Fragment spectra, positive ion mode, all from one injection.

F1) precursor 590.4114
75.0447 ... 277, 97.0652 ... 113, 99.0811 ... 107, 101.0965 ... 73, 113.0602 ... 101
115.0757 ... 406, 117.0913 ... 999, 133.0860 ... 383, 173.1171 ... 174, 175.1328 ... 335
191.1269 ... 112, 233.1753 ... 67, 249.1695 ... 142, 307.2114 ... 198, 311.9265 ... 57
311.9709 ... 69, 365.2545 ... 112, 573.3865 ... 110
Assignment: C27H60NO12+; most likely C27H56O12 as [M+NH4]+. No structure assigned. Class: Glycerolipids. Confidence 0.97. Retention time: 474 s.
Annotated peaks: 573.3865 = C27H57O12+ (loss of NH3); 307.2114 = C15H31O6+; 249.1695 = C12H25O5+; 233.1753 = C12H25O4+; 175.1328 = C9H19O3+; 173.1171 = C9H17O3+; 133.0860 = C6H13O3+; 117.0913 = C6H13O2+; 115.0757 = C6H11O2+; 113.0602 = C6H9O2+; 101.0965 = C6H13O+; 99.0811 = C6H11O+; 97.0652 = C6H9O+; 75.0447 = C3H7O2+

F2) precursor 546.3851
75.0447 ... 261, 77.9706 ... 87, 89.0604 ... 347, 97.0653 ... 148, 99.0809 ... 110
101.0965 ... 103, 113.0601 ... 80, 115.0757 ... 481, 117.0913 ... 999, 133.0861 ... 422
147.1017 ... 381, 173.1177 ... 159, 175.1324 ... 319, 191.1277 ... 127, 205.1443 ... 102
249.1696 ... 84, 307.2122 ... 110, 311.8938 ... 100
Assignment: C25H56NO11+; most likely C25H52O11 as [M+NH4]+. No structure assigned. Confidence 0.98. Retention time: 483 s.
Annotated peaks: 249.1696 = C12H25O5+; 205.1443 = C10H21O4+; 191.1277 = C9H19O4+; 173.1177 = C9H17O3+; 147.1017 = C7H15O3+; 133.0861 = C6H13O3+; 117.0913 = C6H13O2+; 115.0757 = C6H11O2+; 113.0601 = C6H9O2+; 101.0965 = C6H13O+; 99.0809 = C6H11O+; 97.0653 = C6H9O+; 89.0604 = C4H9O2+; 75.0447 = C3H7O2+

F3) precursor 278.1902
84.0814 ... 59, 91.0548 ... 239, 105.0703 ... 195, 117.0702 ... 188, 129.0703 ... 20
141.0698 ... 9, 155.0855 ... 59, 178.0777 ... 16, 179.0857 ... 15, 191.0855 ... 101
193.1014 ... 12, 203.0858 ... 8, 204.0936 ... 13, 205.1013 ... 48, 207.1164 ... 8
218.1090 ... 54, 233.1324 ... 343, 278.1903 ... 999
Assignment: Amitriptyline, C20H23N, [M+H]+, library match (level 2). SMILES CN(C)CCC=C1c2ccccc2CCc2ccccc21. Class: Benzenoids / Dibenzocycloheptenes. Retention time: 488 s.
Annotated peaks: 278.1903 = precursor; 233.1324 = C18H17+ (loss of C2H7N); 218.1090 = C17H14+•; 205.1013 = C16H13+ from *C=C1c2ccccc2CCc2ccccc21; 193.1014 = C15H13+ (loss of C5H11N); 191.0855 = C15H11+ (loss of C5H13N); 179.0857 = C14H11+ (loss of C6H13N); 155.0855 = C12H11+; 141.0698 = C11H9+; 129.0703 = C10H9+; 117.0702 = C9H9+; 105.0703 = C8H9+; 91.0548 = C7H7+ benzyl/tropylium; 84.0814 = C5H10N+

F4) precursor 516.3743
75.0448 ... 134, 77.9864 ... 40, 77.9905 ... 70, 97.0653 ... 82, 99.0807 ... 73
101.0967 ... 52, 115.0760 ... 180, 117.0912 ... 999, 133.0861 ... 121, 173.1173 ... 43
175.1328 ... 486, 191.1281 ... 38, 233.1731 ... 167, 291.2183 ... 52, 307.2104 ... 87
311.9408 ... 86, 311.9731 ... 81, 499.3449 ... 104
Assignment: C24H54NO10+; most likely C24H50O10 as [M+NH4]+. No structure assigned. Confidence 0.94. Retention time: 490 s.
Annotated peaks: 175.1328 = C9H19O3+; 173.1173 = C9H17O3+; 133.0861 = C6H13O3+; 117.0912 = C6H13O2+; 115.0760 = C6H11O2+; 101.0967 = C6H13O+; 99.0807 = C6H11O+; 97.0653 = C6H9O+; 75.0448 = C3H7O2+

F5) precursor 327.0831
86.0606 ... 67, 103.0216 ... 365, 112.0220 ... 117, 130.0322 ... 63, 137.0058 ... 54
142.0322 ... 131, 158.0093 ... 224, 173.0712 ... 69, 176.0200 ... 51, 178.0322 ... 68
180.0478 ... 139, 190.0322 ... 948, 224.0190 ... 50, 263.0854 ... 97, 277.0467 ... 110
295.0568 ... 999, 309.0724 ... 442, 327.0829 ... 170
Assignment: C14H19N2O3S2+; most likely C14H18N2O3S2 as [M+H]+. No structure assigned. Confidence 1.00. Retention time: 497 s.
Structure candidates for C14H18N2O3S2 [M+H]+, most likely first: 20% COC(O)C1CSC(C2CSC(c3ccccc3O)=N2)N1 (in silico); 80% something else
Annotated peaks: 327.0829 = precursor; 309.0724 = C14H17N2O2S2+ (loss of H2O); 295.0568 = C13H15N2O2S2+ (loss of CH4O); 277.0467 = C13H13N2OS2+ (loss of CH6O2); 263.0854 = C13H15N2O2S+ (loss of CH4OS); 190.0322 = C10H8NOS+; 180.0478 = C9H10NOS+; 178.0322 = C9H8NOS+; 176.0200 = C6H10NOS2+; 173.0712 = C10H9N2O+; 158.0093 = C6H8NS2+; 142.0322 = C6H8NOS+; 137.0058 = C7H5OS+; 130.0322 = C5H8NOS+; 112.0220 = C5H6NS+; 103.0216 = C4H7OS+; 86.0606 = C4H8NO+

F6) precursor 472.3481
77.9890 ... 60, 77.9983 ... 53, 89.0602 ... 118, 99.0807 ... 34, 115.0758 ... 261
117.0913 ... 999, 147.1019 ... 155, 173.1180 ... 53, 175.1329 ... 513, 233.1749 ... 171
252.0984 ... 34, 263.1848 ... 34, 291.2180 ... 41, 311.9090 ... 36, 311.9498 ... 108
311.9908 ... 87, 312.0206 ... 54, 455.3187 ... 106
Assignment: C22H50NO9+; most likely C22H46O9 as [M+NH4]+. No structure assigned. Class: Organooxygen compounds. Confidence 0.96. Retention time: 505 s.
Structure candidates for C22H46O9 [M+NH4]+, most likely first: 9% CC(CO)OCC(C)OCC(C)OCC(C)OCC(C)OCC(C)OCCOCCO (in silico); 4% COCC(O)COC(C)COC(C)COC(C)COC(C)COC(C)COC(C)CO; 87% something else
Annotated peaks: 233.1749 = C12H25O4+; 175.1329 = C9H19O3+; 173.1180 = C9H17O3+; 147.1019 = C7H15O3+; 117.0913 = C6H13O2+; 115.0758 = C6H11O2+; 89.0602 = C4H9O2+

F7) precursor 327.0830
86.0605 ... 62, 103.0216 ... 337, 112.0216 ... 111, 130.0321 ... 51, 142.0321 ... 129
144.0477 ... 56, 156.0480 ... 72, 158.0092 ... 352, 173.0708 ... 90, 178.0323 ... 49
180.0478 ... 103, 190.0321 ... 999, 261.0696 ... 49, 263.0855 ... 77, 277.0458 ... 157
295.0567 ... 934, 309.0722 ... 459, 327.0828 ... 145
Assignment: C14H19N2O3S2+; most likely C14H18N2O3S2 as [M+H]+. No structure assigned. Confidence 1.00. Retention time: 523 s.
Structure candidates for C14H18N2O3S2 [M+H]+, most likely first: 20% COC(O)C1CSC(C2CSC(c3ccccc3O)=N2)N1 (in silico); 80% something else
Annotated peaks: 327.0828 = precursor; 309.0722 = C14H17N2O2S2+ (loss of H2O); 295.0567 = C13H15N2O2S2+ (loss of CH4O); 263.0855 = C13H15N2O2S+ (loss of CH4OS); 261.0696 = C13H13N2O2S+ (loss of CH6OS); 190.0321 = C10H8NOS+; 180.0478 = C9H10NOS+; 178.0323 = C9H8NOS+; 173.0708 = C10H9N2O+; 158.0092 = C6H8NS2+; 156.0480 = C7H10NOS+; 144.0477 = C6H10NOS+; 142.0321 = C6H8NOS+; 130.0321 = C5H8NOS+; 112.0216 = C5H6NS+; 103.0216 = C4H7OS+; 86.0605 = C4H8NO+

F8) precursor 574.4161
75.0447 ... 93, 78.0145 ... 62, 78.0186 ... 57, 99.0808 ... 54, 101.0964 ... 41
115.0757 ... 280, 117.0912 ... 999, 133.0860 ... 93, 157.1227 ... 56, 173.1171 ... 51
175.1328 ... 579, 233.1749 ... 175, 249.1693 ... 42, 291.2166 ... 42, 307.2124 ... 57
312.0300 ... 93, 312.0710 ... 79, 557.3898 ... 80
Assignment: C27H60NO11+; most likely C27H56O11 as [M+NH4]+. No structure assigned. Confidence 0.91. Retention time: 530 s.
Annotated peaks: 557.3898 = C27H57O11+ (loss of NH3); 307.2124 = C15H31O6+; 291.2166 = C15H31O5+; 249.1693 = C12H25O5+; 233.1749 = C12H25O4+; 175.1328 = C9H19O3+; 173.1171 = C9H17O3+; 157.1227 = C9H17O2+; 133.0860 = C6H13O3+; 117.0912 = C6H13O2+; 115.0757 = C6H11O2+; 101.0964 = C6H13O+; 99.0808 = C6H11O+; 75.0447 = C3H7O2+

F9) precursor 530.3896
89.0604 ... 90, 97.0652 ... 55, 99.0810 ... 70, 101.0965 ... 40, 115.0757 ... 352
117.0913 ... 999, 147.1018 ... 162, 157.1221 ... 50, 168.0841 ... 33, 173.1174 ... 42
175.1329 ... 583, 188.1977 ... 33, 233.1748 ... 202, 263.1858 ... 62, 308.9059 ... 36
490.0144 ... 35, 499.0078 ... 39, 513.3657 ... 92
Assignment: C25H56NO10+; most likely C25H52O10 as [M+NH4]+. No structure assigned. Confidence 0.97. Retention time: 553 s.
Structure candidates for C25H52O10 [M+NH4]+, most likely first: 13% CC(CO)OCC(C)OCC(C)OCC(C)OCC(C)OCC(C)OCC(C)OCCOCCO (in silico); 9% COCC(O)COC(C)COC(C)COC(C)COC(C)COC(C)COC(C)COC(C)CO; 4% CCOCCOCC(O)COC(C)COC(C)COC(C)COC(C)COC(C)COC(C)CO; 74% something else
Annotated peaks: 513.3657 = C25H53O10+ (loss of NH3); 263.1858 = C13H27O5+; 233.1748 = C12H25O4+; 175.1329 = C9H19O3+; 173.1174 = C9H17O3+; 157.1221 = C9H17O2+; 147.1018 = C7H15O3+; 117.0913 = C6H13O2+; 115.0757 = C6H11O2+; 101.0965 = C6H13O+; 99.0810 = C6H11O+; 97.0652 = C6H9O+; 89.0604 = C4H9O2+

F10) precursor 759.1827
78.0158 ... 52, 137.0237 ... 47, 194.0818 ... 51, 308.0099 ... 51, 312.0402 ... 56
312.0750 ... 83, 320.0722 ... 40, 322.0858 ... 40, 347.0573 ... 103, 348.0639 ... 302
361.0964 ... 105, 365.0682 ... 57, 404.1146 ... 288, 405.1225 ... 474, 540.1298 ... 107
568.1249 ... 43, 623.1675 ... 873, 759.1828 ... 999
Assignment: Unassigned. Retention time: 560 s.

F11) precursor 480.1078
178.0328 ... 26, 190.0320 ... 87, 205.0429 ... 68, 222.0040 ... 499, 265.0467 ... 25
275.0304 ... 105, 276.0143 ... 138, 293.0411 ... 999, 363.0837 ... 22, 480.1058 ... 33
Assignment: C21H26N3O4S3+; most likely C21H25N3O4S3 as [M+H]+. No structure assigned. Class: Carboxylic acids and derivatives. Confidence 0.96. Retention time: 567 s.
Annotated peaks: 480.1058 = precursor; 293.0411 = C13H13N2O2S2+; 276.0143 = C5H14N3O4S3+; 275.0304 = C13H11N2OS2+; 222.0040 = C10H8NOS2+; 205.0429 = C10H9N2OS+; 190.0320 = C10H8NOS+

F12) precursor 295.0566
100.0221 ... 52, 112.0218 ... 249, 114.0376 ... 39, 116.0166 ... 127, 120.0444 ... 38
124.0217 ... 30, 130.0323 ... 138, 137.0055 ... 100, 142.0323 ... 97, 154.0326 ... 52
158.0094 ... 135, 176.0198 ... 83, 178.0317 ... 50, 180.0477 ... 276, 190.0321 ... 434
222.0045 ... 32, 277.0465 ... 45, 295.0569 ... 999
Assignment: C13H15N2O2S2+; most likely C13H14N2O2S2 as [M+H]+. No structure assigned. Confidence 0.98. Retention time: 571 s.
Annotated peaks: 295.0569 = precursor; 277.0465 = C13H13N2OS2+ (loss of H2O); 222.0045 = C10H8NOS2+ (loss of C3H7NO); 190.0321 = C10H8NOS+; 180.0477 = C9H10NOS+; 178.0317 = C9H8NOS+; 176.0198 = C6H10NOS2+; 158.0094 = C6H8NS2+; 154.0326 = C7H8NOS+; 142.0323 = C6H8NOS+; 137.0055 = C7H5OS+; 130.0323 = C5H8NOS+; 124.0217 = C6H6NS+; 120.0444 = C7H6NO+; 116.0166 = C4H6NOS+; 114.0376 = C5H8NS+; 112.0218 = C5H6NS+; 100.0221 = C4H6NS+

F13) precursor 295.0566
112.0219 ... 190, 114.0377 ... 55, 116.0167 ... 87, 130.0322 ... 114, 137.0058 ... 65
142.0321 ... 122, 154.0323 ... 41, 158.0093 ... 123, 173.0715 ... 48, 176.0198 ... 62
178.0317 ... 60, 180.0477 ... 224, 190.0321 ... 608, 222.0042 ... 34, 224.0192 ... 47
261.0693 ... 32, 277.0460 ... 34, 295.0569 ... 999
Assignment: C13H15N2O2S2+; most likely C13H14N2O2S2 as [M+H]+. No structure assigned. Confidence 0.92. Retention time: 576 s.
Structure candidates for C13H14N2O2S2 [M+H]+, most likely first: 20% O=CC1CSC(C2CSC(c3ccccc3O)=N2)N1 (in silico); 80% something else
Annotated peaks: 295.0569 = precursor; 277.0460 = C13H13N2OS2+ (loss of H2O); 261.0693 = C13H13N2O2S+ (loss of H2S); 222.0042 = C10H8NOS2+ (loss of C3H7NO); 190.0321 = C10H8NOS+; 180.0477 = C9H10NOS+; 178.0317 = C9H8NOS+; 176.0198 = C6H10NOS2+; 173.0715 = C10H9N2O+; 158.0093 = C6H8NS2+; 154.0323 = C7H8NOS+; 142.0321 = C6H8NOS+; 137.0058 = C7H5OS+; 130.0322 = C5H8NOS+; 116.0167 = C4H6NOS+; 114.0377 = C5H8NS+; 112.0219 = C5H6NS+

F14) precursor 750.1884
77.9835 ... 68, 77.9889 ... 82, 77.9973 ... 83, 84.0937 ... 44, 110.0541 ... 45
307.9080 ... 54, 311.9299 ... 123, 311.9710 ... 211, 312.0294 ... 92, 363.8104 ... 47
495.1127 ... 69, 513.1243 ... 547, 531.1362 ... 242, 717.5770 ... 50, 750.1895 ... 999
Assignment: No annotation. Retention time: 595 s.

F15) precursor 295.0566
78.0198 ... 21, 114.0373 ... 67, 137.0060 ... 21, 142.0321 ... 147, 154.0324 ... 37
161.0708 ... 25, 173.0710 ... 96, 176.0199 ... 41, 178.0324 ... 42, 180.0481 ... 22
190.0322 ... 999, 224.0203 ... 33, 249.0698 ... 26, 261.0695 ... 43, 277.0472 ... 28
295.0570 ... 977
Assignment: C13H15N2O2S2+; most likely C13H14N2O2S2 as [M+H]+. No structure assigned. Confidence 0.95. Retention time: 609 s.
Structure candidates for C13H14N2O2S2 [M+H]+, most likely first: 20% O=CC1CSC(C2CSC(c3ccccc3O)=N2)N1 (in silico); 80% something else
Annotated peaks: 295.0570 = precursor; 261.0695 = C13H13N2O2S+ (loss of H2S); 190.0322 = C10H8NOS+; 178.0324 = C9H8NOS+; 176.0199 = C6H10NOS2+; 173.0710 = C10H9N2O+; 142.0321 = C6H8NOS+; 114.0373 = C5H8NS+

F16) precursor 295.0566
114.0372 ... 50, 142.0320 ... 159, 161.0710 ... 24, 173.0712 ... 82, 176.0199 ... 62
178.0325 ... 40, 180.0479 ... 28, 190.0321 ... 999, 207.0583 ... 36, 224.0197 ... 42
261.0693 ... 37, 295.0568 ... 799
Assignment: C13H15N2O2S2+; most likely C13H14N2O2S2 as [M+H]+. No structure assigned. Confidence 0.95. Retention time: 614 s.
Structure candidates for C13H14N2O2S2 [M+H]+, most likely first: 20% O=CC1CSC(C2CSC(c3ccccc3O)=N2)N1 (in silico); 80% something else
Annotated peaks: 295.0568 = precursor; 224.0197 = C10H10NOS2+ (loss of C3H5NO); 190.0321 = C10H8NOS+; 176.0199 = C6H10NOS2+; 173.0712 = C10H9N2O+; 142.0320 = C6H8NOS+; 114.0372 = C5H8NS+

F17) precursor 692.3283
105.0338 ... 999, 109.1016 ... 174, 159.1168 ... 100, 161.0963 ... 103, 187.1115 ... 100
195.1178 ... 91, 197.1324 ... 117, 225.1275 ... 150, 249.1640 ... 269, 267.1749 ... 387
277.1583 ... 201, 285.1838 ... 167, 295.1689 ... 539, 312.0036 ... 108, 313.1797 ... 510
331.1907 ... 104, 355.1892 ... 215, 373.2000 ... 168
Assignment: C35H50NO13+; most likely C35H46O13 as [M+NH4]+. No structure assigned. Class: Prenol lipids. Confidence 0.98. Retention time: 705 s.
Annotated peaks: 331.1907 = C20H27O4+; 313.1797 = C20H25O3+; 295.1689 = C20H23O2+; 277.1583 = C20H21O+; 267.1749 = C19H23O+; 249.1640 = C19H21+; 225.1275 = C16H17O+; 197.1324 = C15H17+; 195.1178 = C15H15+; 187.1115 = C13H15O+; 161.0963 = C11H13O+; 159.1168 = C12H15+; 109.1016 = C8H13+; 105.0338 = C7H5O+

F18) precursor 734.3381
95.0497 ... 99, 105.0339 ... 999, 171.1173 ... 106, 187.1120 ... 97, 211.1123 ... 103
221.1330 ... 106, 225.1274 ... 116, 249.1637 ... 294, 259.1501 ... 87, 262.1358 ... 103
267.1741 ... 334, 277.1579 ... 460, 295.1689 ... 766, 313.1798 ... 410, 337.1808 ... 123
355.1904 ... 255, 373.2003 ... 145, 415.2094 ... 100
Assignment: C37H52NO14+; most likely C37H48O14 as [M+NH4]+. No structure assigned. Confidence 0.99. Retention time: 714 s.
Annotated peaks: 355.1904 = C22H27O4+; 337.1808 = C22H25O3+; 313.1798 = C20H25O3+; 295.1689 = C20H23O2+; 267.1741 = C19H23O+; 262.1358 = C19H18O+•; 259.1501 = C20H19+; 249.1637 = C19H21+; 225.1274 = C16H17O+; 221.1330 = C17H17+; 211.1123 = C15H15O+; 187.1120 = C13H15O+; 171.1173 = C13H15+; 105.0339 = C7H5O+; 95.0497 = C6H7O+

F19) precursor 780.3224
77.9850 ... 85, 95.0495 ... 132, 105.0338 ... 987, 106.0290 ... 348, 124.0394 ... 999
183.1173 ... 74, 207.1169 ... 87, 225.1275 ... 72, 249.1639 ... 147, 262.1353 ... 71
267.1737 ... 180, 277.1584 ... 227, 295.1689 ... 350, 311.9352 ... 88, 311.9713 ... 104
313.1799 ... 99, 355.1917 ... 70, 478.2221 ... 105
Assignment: C41H50NO14+; most likely C41H49NO14 as [M+H]+. No structure assigned. Confidence 0.96. Retention time: 724 s.
Structure candidates for C41H49NO14 [M+H]+, most likely first: 32% Jatrophane 5, C=C1C(OC(C)=O)C(O)C(OC(=O)c2cccnc2)C(C)(C)C=CC(C)C(OC(C)=O)C2(O)CC(C)(OC(C)=O)C(OC(=O)c3ccccc3)C2C1OC(C)=O; 68% something else
Annotated peaks: 478.2221 = C28H32NO6+; 355.1917 = C22H27O4+; 313.1799 = C20H25O3+; 295.1689 = C20H23O2+; 277.1584 = C20H21O+; 249.1639 = C19H21+; 225.1275 = C16H17O+; 207.1169 = C16H15+; 183.1173 = C14H15+; 124.0394 = C6H6NO2+; 106.0290 = C6H4NO+; 105.0338 = C7H5O+; 95.0495 = C6H7O+

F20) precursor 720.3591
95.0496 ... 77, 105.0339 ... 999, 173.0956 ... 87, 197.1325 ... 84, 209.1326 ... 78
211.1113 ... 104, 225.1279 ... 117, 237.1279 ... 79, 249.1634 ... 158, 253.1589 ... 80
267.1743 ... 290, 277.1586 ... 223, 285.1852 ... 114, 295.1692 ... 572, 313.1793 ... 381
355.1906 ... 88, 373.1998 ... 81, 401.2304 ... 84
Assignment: C37H54NO13+; most likely C37H50O13 as [M+NH4]+. No structure assigned. Confidence 0.95. Retention time: 725 s.
Annotated peaks: 355.1906 = C22H27O4+; 313.1793 = C20H25O3+; 295.1692 = C20H23O2+; 285.1852 = C19H25O2+; 277.1586 = C20H21O+; 267.1743 = C19H23O+; 253.1589 = C18H21O+; 249.1634 = C19H21+; 237.1279 = C17H17O+; 225.1279 = C16H17O+; 209.1326 = C16H17+; 197.1325 = C15H17+; 105.0339 = C7H5O+; 95.0496 = C6H7O+

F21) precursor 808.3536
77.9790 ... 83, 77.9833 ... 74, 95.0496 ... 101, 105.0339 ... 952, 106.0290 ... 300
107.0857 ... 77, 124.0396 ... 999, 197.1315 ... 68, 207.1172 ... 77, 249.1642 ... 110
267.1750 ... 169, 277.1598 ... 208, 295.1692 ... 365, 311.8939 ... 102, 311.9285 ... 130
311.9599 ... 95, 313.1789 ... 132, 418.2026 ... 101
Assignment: C43H54NO14+; most likely C43H53NO14 as [M+H]+. No structure assigned. Class: Prenol lipids. Confidence 0.96. Retention time: 744 s.
Structure candidates for C43H53NO14 [M+H]+, most likely first: 13% Jatrophane 3, C=C1C(OC(=O)C(C)C)C(O)C(OC(=O)c2cccnc2)C(C)(C)C=CC(C)C(OC(C)=O)C2(O)CC(C)(OC(C)=O)C(OC(=O)c3ccccc3)C2C1OC(C)=O; 87% something else
Annotated peaks: 418.2026 = C26H28NO4+; 295.1692 = C20H23O2+; 277.1598 = C20H21O+; 267.1750 = C19H23O+; 249.1642 = C19H21+; 207.1172 = C16H15+; 124.0396 = C6H6NO2+; 107.0857 = C8H11+; 106.0290 = C6H4NO+; 105.0339 = C7H5O+; 95.0496 = C6H7O+

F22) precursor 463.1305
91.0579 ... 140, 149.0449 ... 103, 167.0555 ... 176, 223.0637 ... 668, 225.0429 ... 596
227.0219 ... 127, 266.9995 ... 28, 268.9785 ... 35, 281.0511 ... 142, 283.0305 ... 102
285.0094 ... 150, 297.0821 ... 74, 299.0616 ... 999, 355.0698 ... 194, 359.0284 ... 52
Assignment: C23H25F3N2O5S, [M+H-2H2O]+, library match (level 2). SMILES FC(F)(F)Oc1ccc(N2CC(C)N(S(=O)(=O)c3cccc4c3CC(C(=O)O)C4)C(C)C2)cc1. Retention time: 768 s.
Annotated peaks: 355.0698 = C19H10F3N2O2+; 299.0616 = C16H13NO3S+•; 297.0821 = C20H10FN2+; 283.0305 = C15H9NO3S+•; 281.0511 = C16H11NO2S+•; 91.0579 = C4H11S+

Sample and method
Mass spectrometer: Q Exactive
Study design: Surface seawater dissolved organic matter extracts from the California Current Ecosystem were analysed by native electrospray mass spectrometry. Extracts were measured with and without addition of a metal mix to study metal-binding functional metabolomics.
Preparation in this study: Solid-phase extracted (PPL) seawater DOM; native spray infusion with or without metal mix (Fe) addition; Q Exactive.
Sample metadata: run type: standard; method: native electrospray, Q Exactive
Title: CCE 2017 Functional Metabolomics II (Native Spray - Metal Addition)
Tags: DOM, Native ESI, Functional Metabolomics
MassIVE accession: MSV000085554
